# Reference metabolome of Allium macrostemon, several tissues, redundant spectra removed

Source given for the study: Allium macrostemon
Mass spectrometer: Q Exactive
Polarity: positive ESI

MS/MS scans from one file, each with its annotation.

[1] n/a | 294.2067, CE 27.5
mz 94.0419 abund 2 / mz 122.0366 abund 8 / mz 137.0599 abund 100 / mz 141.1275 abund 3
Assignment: Ion formula C17H28NO3+; adduct and structure open.

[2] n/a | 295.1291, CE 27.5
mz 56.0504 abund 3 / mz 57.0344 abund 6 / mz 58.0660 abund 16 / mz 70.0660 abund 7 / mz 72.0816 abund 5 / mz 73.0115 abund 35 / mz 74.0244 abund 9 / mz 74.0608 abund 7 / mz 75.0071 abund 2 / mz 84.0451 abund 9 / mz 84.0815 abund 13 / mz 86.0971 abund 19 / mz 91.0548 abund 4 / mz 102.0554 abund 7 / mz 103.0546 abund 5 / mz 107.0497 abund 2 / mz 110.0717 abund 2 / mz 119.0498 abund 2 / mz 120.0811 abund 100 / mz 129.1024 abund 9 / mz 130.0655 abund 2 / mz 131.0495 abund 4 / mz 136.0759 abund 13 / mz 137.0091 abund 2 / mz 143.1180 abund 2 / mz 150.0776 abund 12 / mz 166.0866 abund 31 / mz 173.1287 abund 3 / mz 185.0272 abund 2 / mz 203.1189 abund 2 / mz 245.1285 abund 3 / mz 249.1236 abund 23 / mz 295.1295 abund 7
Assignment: Likely formula C14H18N2O5 ([M+H]+, ion C14H19N2O5+). Class: Carboxylic acids and derivatives.

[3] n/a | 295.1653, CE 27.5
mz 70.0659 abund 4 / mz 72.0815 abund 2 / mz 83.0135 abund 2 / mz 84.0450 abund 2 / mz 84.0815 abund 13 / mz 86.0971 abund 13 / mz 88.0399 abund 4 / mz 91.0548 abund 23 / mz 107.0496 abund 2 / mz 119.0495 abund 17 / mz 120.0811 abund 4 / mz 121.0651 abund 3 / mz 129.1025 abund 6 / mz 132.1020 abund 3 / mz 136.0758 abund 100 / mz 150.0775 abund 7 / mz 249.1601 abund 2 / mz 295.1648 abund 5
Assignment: Tentative: H-Tyr-Leu-OH (C15H22N2O4, [M+H]+), CC(C)CC(NC(=O)C(N)Cc1ccc(O)cc1)C(=O)O, or a close isomer. Ambiguous: H-Tyr-Ile-OH (CCC(C)C(NC(=O)C(N)Cc1ccc(O)cc1)C(=O)O) fits too.

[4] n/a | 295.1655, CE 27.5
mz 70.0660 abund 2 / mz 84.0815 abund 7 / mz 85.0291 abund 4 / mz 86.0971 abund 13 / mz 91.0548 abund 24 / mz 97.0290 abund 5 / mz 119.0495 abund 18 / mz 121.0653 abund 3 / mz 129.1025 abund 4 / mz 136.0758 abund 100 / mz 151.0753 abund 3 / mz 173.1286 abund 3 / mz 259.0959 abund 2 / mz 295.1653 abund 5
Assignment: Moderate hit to H-Tyr-Leu-OH, CC(C)CC(NC(=O)C(N)Cc1ccc(O)cc1)C(=O)O; C15H22N2O4 as [M+H]+. The formula is firmer than the structure. The isomer H-Tyr-Ile-OH (CCC(C)C(NC(=O)C(N)Cc1ccc(O)cc1)C(=O)O) fits about as well.

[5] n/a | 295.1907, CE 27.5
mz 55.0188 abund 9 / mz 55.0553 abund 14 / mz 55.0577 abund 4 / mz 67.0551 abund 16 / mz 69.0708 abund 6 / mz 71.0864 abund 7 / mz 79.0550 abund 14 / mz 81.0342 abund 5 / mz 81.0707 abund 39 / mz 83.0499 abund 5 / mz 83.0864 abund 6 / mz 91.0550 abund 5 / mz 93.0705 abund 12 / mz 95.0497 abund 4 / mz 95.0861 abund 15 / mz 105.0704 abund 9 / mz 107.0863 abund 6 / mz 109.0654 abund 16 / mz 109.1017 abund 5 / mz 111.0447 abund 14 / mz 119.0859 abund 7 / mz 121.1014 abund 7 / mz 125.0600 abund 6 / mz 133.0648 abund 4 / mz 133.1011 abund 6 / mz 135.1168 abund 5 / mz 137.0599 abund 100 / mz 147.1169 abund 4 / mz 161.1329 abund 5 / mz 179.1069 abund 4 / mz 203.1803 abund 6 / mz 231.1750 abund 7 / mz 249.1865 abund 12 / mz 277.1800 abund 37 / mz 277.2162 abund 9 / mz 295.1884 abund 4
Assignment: Ion formula C17H27O4+; adduct and structure open.

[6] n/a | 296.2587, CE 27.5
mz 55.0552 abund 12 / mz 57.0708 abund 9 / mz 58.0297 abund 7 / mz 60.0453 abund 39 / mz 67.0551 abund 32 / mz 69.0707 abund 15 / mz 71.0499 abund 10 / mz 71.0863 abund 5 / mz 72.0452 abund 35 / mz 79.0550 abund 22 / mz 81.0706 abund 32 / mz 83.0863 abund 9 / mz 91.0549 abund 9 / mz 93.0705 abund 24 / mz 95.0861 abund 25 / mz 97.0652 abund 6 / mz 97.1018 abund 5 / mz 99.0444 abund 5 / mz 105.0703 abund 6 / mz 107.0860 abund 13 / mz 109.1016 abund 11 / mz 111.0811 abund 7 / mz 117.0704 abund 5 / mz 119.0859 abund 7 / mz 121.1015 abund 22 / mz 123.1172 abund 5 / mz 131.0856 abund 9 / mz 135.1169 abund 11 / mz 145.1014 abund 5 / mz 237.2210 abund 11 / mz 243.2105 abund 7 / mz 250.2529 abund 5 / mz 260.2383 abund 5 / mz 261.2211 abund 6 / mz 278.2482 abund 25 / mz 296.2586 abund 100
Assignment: Ion formula C18H34NO2+; adduct and structure open.

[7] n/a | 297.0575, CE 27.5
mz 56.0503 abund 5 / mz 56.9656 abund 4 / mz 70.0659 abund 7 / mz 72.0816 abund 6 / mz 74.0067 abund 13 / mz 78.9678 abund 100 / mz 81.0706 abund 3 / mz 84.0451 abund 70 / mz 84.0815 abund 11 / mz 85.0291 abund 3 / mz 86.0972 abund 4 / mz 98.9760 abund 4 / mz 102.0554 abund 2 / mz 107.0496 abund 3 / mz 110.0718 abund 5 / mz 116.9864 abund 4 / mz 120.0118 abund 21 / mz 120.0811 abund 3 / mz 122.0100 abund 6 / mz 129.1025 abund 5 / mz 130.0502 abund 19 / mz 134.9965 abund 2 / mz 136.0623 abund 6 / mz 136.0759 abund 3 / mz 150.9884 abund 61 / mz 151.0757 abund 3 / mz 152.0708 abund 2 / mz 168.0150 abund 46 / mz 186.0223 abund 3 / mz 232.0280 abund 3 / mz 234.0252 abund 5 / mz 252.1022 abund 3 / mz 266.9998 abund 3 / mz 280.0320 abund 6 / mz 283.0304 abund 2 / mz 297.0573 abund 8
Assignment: Likely formula C9H16N2O5S2 ([M+H]+, ion C9H17N2O5S2+). Class: Carboxylic acids and derivatives.
Structure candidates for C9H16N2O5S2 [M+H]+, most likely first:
CSSCC(NC(=O)CCC(N)C(=O)O)C(=O)O (in silico), p=0.22
something else, p=0.78

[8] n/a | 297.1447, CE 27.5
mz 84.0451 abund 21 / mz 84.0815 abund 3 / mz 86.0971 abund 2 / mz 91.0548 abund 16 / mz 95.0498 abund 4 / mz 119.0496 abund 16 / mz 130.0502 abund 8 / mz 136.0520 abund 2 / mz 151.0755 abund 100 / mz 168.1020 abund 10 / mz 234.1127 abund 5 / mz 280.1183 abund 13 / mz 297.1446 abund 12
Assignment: Likely formula C14H20N2O5 ([M+H]+, ion C14H21N2O5+).
Structure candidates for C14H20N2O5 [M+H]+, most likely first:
COc1cc(CCNC(=O)CCC(N)C(=O)O)ccc1O (in silico), p=0.13
COc1cc(CCNC(CCC(N)=O)C(=O)O)ccc1O (in silico), p=0.10
something else, p=0.77

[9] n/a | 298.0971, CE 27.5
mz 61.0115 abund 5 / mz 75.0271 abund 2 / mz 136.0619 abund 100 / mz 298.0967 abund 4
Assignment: 5'-methylthioadenosine, C11H15N5O3S, [M+H]+, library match (level 2). SMILES CSCC1OC(n2cnc3c(N)ncnc32)C(O)C1O

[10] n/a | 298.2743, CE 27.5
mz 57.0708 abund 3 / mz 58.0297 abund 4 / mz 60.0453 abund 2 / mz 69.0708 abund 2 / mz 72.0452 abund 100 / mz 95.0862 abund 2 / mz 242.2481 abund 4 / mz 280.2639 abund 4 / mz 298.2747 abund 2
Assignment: Ion formula C18H36NO2+; adduct and structure open.

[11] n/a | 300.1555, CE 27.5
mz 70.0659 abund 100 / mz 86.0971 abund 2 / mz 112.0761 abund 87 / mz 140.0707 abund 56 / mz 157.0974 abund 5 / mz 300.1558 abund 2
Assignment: Likely formula C13H21N3O5 ([M+H]+, ion C13H22N3O5+).
Structure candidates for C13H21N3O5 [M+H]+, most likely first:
COC(=O)C(CCC(N)=O)NC(=O)C1CCCN1C(C)=O (in silico), p=0.20
something else, p=0.80

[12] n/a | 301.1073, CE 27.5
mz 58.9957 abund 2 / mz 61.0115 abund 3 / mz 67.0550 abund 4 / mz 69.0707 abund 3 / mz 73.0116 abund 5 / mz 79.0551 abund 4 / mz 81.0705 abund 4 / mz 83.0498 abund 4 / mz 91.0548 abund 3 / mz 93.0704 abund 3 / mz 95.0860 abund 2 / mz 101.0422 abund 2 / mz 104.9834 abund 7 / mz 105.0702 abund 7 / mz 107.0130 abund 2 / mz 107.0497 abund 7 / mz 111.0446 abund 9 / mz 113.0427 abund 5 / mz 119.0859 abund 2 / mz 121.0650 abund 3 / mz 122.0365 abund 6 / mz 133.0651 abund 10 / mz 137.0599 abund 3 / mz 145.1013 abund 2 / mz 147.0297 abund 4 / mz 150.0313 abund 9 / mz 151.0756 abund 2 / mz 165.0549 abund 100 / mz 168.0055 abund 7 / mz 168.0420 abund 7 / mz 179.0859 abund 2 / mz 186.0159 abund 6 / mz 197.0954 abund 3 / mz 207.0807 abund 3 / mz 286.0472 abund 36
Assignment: Likely formula C17H16O5 ([M+H]+, ion C17H17O5+).
Structure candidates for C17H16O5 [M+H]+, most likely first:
(4-acetylphenyl) 2,6-dimethoxybenzoate, COc1cccc(OC)c1C(=O)Oc1ccc(C(C)=O)cc1, p=0.16
something else, p=0.84

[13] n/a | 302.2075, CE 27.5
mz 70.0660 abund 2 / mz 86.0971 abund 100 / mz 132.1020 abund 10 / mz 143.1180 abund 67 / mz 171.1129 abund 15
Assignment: Likely formula C14H27N3O4 ([M+H]+, ion C14H28N3O4+).
Structure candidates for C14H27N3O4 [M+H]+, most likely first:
Gly-Ile-Ile, CCC(C)C(NC(=O)C(NC(=O)CN)C(C)CC)C(=O)O, p=0.17
Gly-Leu-Ile, CCC(C)C(NC(=O)C(CC(C)C)NC(=O)CN)C(=O)O, p=0.05
Gly-Ile-Leu, CCC(C)C(NC(=O)CN)C(=O)NC(CC(C)C)C(=O)O, p=0.04
something else, p=0.74

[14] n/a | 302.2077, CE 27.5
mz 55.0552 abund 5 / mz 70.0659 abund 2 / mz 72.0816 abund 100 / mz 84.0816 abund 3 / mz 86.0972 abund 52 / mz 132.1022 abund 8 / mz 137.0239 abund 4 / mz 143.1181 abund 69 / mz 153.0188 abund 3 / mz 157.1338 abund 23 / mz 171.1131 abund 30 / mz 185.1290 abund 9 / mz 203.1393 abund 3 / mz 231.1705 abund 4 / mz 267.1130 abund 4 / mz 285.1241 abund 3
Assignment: Likely formula C14H27N3O4 ([M+H]+, ion C14H28N3O4+).
Structure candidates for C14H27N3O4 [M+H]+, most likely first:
Ala-Val-Ile, CCC(C)C(NC(=O)C(NC(=O)C(C)N)C(C)C)C(=O)O, p=0.18
Ala-Val-Leu, CC(C)CC(NC(=O)C(NC(=O)C(C)N)C(C)C)C(=O)O, p=0.12
something else, p=0.70

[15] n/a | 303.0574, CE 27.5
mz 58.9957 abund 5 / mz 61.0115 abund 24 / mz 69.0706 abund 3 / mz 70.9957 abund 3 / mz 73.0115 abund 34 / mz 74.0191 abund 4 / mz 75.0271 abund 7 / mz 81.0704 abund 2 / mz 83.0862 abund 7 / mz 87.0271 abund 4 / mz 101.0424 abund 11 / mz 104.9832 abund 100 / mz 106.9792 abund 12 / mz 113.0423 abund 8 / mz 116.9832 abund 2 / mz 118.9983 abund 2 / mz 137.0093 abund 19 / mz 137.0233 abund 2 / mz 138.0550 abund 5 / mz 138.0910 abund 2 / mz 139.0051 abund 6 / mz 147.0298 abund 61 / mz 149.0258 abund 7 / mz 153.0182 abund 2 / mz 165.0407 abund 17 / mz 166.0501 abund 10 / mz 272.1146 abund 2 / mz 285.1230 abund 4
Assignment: Unknown.

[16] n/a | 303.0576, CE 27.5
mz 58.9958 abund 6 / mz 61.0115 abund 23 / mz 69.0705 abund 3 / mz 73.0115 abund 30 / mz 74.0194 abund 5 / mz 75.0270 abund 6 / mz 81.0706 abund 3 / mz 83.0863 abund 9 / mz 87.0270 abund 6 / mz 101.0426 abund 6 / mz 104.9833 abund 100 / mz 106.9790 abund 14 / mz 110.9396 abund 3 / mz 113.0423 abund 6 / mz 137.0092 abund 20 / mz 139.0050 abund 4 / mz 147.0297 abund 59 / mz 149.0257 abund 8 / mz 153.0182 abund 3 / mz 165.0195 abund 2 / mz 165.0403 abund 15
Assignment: Unknown.

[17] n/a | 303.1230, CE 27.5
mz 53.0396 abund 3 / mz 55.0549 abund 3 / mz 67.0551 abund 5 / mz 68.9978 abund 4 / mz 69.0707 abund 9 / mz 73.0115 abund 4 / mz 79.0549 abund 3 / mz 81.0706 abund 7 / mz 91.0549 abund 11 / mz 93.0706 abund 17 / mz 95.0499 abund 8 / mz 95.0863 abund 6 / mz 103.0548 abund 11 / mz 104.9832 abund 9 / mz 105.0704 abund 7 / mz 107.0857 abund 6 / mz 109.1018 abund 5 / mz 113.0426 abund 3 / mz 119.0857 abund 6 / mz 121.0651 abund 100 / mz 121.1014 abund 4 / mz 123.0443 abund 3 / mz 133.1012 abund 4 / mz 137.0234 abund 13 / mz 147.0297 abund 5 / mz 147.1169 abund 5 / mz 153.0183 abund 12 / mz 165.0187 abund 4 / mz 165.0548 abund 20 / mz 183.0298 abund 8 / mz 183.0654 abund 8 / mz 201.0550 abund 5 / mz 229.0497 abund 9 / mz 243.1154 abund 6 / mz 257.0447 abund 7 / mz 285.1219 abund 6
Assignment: Likely formula C17H18O5 ([M+H]+, ion C17H19O5+).

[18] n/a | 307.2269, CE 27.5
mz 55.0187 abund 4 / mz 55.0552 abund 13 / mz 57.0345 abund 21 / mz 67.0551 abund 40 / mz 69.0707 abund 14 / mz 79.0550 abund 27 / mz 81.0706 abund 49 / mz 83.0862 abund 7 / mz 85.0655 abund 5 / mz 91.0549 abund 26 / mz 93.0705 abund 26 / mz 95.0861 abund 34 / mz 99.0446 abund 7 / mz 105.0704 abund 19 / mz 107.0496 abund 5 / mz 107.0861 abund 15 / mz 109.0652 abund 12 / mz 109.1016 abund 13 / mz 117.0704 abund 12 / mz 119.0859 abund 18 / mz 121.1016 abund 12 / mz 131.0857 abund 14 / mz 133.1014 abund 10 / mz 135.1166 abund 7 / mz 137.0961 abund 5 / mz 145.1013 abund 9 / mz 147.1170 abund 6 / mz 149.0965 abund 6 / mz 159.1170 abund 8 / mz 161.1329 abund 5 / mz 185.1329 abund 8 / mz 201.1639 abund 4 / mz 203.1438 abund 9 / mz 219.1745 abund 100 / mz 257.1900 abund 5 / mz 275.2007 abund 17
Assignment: Ion formula C19H31O3+; adduct and structure open.
